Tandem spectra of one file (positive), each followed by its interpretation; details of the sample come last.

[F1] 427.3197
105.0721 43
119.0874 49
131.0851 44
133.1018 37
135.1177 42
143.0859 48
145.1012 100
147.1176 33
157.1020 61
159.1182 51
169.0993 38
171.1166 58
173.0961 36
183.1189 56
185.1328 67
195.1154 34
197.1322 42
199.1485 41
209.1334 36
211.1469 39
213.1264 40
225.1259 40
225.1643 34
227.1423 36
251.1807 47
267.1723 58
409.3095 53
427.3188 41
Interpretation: Composition C28H43O3+; not identified further. tR 480 s.
Fragment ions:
  131.0851 = C10H11+
  133.1018 = C10H13+
  135.1177 = C10H15+
  143.0859 = C11H11+
  145.1012 = C11H13+
  147.1176 = C11H15+
  157.1020 = C12H13+
  171.1166 = C13H15+
  173.0961 = C12H13O+
  185.1328 = C14H17+
  197.1322 = C15H17+
  199.1485 = C15H19+
  209.1334 = C16H17+
  213.1264 = C15H17O+
  225.1643 = C17H21+
  227.1423 = C16H19O+
  251.1807 = C19H23+
  409.3095 = C28H41O2+ loss of H2O
  427.3188 = precursor

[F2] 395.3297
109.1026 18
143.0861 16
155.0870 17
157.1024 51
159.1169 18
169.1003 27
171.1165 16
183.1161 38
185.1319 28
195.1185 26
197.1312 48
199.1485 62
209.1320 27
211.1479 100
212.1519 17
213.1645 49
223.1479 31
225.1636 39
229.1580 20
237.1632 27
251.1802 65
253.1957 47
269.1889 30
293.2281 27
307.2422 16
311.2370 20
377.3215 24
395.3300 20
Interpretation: Composition C28H43O+; not identified further. tR 485 s.
Fragment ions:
  143.0861 = C11H11+
  159.1169 = C12H15+
  171.1165 = C13H15+
  183.1161 = C14H15+
  185.1319 = C14H17+
  199.1485 = C15H19+
  209.1320 = C16H17+
  211.1479 = C16H19+
  213.1645 = C16H21+
  223.1479 = C17H19+
  225.1636 = C17H21+
  229.1580 = C16H21O+
  237.1632 = C18H21+
  251.1802 = C19H23+
  253.1957 = C19H25+
  269.1889 = C19H25O+
  293.2281 = C22H29+
  307.2422 = C23H31+ loss of C5H12O
  311.2370 = C22H31O+ loss of C6H12
  377.3215 = C28H41+ loss of H2O
  395.3300 = precursor

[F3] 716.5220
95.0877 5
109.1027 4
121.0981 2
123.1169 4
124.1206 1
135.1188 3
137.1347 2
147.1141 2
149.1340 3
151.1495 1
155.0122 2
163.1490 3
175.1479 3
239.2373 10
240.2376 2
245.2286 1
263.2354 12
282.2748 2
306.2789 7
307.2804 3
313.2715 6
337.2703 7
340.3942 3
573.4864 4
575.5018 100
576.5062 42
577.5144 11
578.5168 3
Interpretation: Level 3: PE 34:2 | C39H74NO8P | [M+H]+. tR 494 s.
Fragment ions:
  123.1169 = C9H15+
  239.2373 = C16H31O+
  306.2789 = C20H36NO+
  575.5018 = C37H67O4+

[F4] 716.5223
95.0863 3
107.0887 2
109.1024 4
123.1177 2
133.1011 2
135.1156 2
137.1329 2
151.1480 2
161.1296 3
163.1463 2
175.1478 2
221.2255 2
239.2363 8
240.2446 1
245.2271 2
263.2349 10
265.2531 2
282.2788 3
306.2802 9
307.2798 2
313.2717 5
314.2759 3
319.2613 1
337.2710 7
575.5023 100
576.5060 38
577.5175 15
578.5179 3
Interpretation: Level 3: PE 34:2 | C39H74NO8P | [M+H]+. tR 497 s.
Fragment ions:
  239.2363 = C16H31O+
  306.2802 = C20H36NO+
  575.5023 = C37H67O4+
  577.5175 = C37H69O4+

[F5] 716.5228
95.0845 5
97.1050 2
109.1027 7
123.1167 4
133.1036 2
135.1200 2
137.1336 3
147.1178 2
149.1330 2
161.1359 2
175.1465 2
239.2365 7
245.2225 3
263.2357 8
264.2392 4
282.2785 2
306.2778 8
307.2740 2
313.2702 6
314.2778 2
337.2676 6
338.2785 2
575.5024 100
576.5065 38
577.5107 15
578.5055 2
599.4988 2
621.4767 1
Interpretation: Level 3: PE 34:2 | C39H74NO8P | [M+H]+. tR 498 s.
Fragment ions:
  123.1167 = C9H15+
  239.2365 = C16H31O+
  263.2357 = C18H31O+
  306.2778 = C20H36NO+
  575.5024 = C37H67O4+

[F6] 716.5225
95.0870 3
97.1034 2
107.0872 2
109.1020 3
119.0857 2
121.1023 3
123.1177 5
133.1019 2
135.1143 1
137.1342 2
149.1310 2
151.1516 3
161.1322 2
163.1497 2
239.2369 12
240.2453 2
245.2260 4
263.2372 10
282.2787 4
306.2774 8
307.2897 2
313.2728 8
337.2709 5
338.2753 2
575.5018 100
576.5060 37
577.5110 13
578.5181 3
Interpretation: Fragments are those of a phosphatidylethanolamine. Mass fits PE 34:2, C39H74NO8P, as [M+H]+. tR 499 s.
Fragment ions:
  123.1177 = C9H15+
  239.2369 = C16H31O+
  263.2372 = C18H31O+
  282.2787 = C18H36NO+
  313.2728 = C19H37O3+
  575.5018 = C37H67O4+

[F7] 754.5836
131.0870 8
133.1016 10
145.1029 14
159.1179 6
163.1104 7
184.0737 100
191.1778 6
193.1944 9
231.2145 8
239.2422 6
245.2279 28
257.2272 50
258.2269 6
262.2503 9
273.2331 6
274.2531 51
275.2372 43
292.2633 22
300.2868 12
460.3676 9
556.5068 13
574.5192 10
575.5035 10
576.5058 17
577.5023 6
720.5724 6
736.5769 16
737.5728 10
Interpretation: C42H73FN9O2+ fits the precursor and fragments; [M+H]+ of C42H72FN9O2. Structure not assigned. tR 509 s.
Fragment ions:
  131.0870 = C7H12FO+
  145.1029 = C8H14FO+
  193.1944 = C14H25+
  262.2503 = C13H32N3O2+
  300.2868 = C14H34N7+
  736.5769 = C42H71FN9O+ loss of H2O

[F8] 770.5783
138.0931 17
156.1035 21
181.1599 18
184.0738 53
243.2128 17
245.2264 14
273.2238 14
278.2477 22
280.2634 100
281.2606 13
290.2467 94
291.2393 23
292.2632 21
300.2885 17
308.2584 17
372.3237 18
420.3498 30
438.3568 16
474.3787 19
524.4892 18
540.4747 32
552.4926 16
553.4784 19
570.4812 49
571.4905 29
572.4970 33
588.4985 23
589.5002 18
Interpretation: Unknown. tR 509 s.

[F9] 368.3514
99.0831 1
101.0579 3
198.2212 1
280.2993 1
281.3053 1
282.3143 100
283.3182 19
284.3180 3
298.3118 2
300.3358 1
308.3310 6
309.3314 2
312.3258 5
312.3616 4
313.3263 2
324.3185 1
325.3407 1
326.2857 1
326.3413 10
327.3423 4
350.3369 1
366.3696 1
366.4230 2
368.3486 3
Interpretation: Composition C23H46NO2+; not identified further. tR 541 s.
Fragment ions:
  282.3143 = C19H40N+ loss of C4H6O2
  308.3310 = C21H42N+ loss of C2H4O2
  312.3258 = C20H42NO+ loss of C3H4O
  326.3413 = C21H44NO+ loss of C2H2O
  368.3486 = precursor

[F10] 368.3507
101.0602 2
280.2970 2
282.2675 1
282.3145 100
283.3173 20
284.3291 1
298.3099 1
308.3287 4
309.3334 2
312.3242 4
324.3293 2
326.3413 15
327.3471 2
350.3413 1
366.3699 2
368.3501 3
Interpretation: Composition C23H46NO2+; not identified further. tR 544 s.
Fragment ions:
  282.3145 = C19H40N+ loss of C4H6O2
  326.3413 = C21H44NO+ loss of C2H2O
  368.3501 = precursor

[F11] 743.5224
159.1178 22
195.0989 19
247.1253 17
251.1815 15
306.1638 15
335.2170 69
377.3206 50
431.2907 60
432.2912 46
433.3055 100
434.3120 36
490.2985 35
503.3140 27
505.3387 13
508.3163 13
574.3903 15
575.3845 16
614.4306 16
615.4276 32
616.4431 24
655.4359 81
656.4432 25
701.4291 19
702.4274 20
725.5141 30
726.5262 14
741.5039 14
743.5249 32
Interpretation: Formula C42H63FN10O ([M+H]+), rings plus double bonds: 16. No structure assigned. tR 596 s.
Fragment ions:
  195.0989 = C7H11N6O+
  247.1253 = C14H16FN2O+
  251.1815 = C16H24FO+
  335.2170 = C24H28F+
  431.2907 = C26H35N6+
  432.2912 = C27H36N4O+•
  433.3055 = C26H37N6+
  434.3120 = C29H39FN2+•
  490.2985 = C29H37FN5O+
  503.3140 = C27H37N9O+•
  505.3387 = C28H41N8O+
  508.3163 = C31H38N7+
  574.3903 = C35H49FN5O+
  575.3845 = C34H48FN6O+
  614.4306 = C35H52N9O+
  616.4431 = C35H54N9O+
  655.4359 = C37H52FN10+ loss of C5H12O
  656.4432 = C39H55FN7O+ loss of C3H9N3
  725.5141 = C42H62FN10+ loss of H2O
  726.5262 = C42H63FN10+•
  743.5249 = precursor

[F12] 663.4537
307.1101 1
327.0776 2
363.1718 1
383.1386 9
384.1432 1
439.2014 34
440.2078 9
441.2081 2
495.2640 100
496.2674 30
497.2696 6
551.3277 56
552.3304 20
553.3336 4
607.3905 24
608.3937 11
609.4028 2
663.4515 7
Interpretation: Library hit: Tris(2,4-di-tert-butylphenyl)phosphate; C42H63O4P; [M+H]+; CC(C)(C)c1ccc(OP(=O)(Oc2ccc(C(C)(C)C)cc2C(C)(C)C)Oc2ccc(C(C)(C)C)cc2C(C)(C)C)c(C(C)(C)C)c1. Belongs to Organic acids and derivatives / Organic phosphoric acids and derivatives. tR 612 s.
Fragment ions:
  327.0776 = C18H16O4P+
  439.2014 = C26H32O4P+
  495.2640 = C30H40O4P+
  551.3277 = C34H48O4P+
  607.3905 = C38H56O4P+ loss of C4H8
  663.4515 = precursor

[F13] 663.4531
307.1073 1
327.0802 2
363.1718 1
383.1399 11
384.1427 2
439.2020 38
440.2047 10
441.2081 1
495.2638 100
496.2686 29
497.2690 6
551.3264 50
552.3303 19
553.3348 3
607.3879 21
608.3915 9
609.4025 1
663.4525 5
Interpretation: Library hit: Tris(2,4-di-tert-butylphenyl)phosphate; C42H63O4P; [M+H]+; CC(C)(C)c1ccc(OP(=O)(Oc2ccc(C(C)(C)C)cc2C(C)(C)C)Oc2ccc(C(C)(C)C)cc2C(C)(C)C)c(C(C)(C)C)c1. A positional isomer or stereoisomer could give the same spectrum. tR 615 s.
Fragment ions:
  383.1399 = C22H24O4P+
  439.2020 = C26H32O4P+
  495.2638 = C30H40O4P+
  551.3264 = C34H48O4P+
  663.4525 = precursor

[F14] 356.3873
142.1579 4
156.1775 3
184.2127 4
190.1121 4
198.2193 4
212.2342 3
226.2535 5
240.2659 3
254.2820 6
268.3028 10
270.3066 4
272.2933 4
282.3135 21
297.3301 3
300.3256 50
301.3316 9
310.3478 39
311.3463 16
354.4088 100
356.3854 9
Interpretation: No confident match or formula. tR 653 s.

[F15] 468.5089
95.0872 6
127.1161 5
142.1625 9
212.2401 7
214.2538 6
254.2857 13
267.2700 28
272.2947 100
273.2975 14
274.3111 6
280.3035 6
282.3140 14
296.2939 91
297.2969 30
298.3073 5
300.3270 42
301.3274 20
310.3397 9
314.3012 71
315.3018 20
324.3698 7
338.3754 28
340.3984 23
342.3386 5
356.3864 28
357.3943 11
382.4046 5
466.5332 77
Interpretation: No confident match or formula. tR 655 s.

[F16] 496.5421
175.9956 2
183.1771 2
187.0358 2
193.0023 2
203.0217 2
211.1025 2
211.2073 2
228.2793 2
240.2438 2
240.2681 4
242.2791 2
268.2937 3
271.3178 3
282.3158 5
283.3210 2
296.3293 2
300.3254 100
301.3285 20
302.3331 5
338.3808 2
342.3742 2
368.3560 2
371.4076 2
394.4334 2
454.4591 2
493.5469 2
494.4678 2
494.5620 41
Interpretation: Composition C33H70NO+; not identified further. tR 663 s.
Fragment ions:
  240.2681 = C16H34N+
  282.3158 = C19H40N+
  300.3254 = C19H42NO+

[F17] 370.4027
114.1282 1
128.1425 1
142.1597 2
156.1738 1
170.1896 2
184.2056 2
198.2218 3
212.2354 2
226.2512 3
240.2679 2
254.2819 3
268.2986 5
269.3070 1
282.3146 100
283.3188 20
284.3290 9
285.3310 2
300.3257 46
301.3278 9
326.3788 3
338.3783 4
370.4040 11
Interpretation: Composition C24H52NO+; not identified further. tR 682 s.
Fragment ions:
  268.2986 = C18H38N+
  282.3146 = C19H40N+ loss of C5H12O
  300.3257 = C19H42NO+ loss of C5H10
  338.3783 = C23H48N+ loss of CH4O
  370.4040 = precursor

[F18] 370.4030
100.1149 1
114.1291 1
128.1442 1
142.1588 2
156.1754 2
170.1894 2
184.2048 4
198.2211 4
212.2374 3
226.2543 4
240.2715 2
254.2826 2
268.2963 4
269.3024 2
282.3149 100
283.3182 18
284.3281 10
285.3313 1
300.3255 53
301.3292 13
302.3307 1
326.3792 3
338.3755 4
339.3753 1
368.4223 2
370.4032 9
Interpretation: Composition C24H52NO+; not identified further. Likely class: Organonitrogen compounds. tR 683 s.
Fragment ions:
  226.2543 = C15H32N+
  282.3149 = C19H40N+ loss of C5H12O
  300.3255 = C19H42NO+ loss of C5H10
  370.4032 = precursor

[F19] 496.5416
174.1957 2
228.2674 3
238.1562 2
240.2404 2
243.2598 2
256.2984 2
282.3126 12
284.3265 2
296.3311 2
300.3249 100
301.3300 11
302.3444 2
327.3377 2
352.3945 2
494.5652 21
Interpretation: Composition C33H70NO+; not identified further. tR 696 s.
Fragment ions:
  300.3249 = C19H42NO+

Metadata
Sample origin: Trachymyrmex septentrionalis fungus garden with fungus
Mass spectrometer: maXis
Study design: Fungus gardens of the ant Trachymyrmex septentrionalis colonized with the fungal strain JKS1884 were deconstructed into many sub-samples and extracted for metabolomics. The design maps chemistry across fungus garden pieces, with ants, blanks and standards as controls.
Sample metadata: method: C18 reverse phase, ESI positive, maXis Q-TOF; material: fungus garden; extract: dichloromethane-methanol 2:1; strain: JKS1884
Study: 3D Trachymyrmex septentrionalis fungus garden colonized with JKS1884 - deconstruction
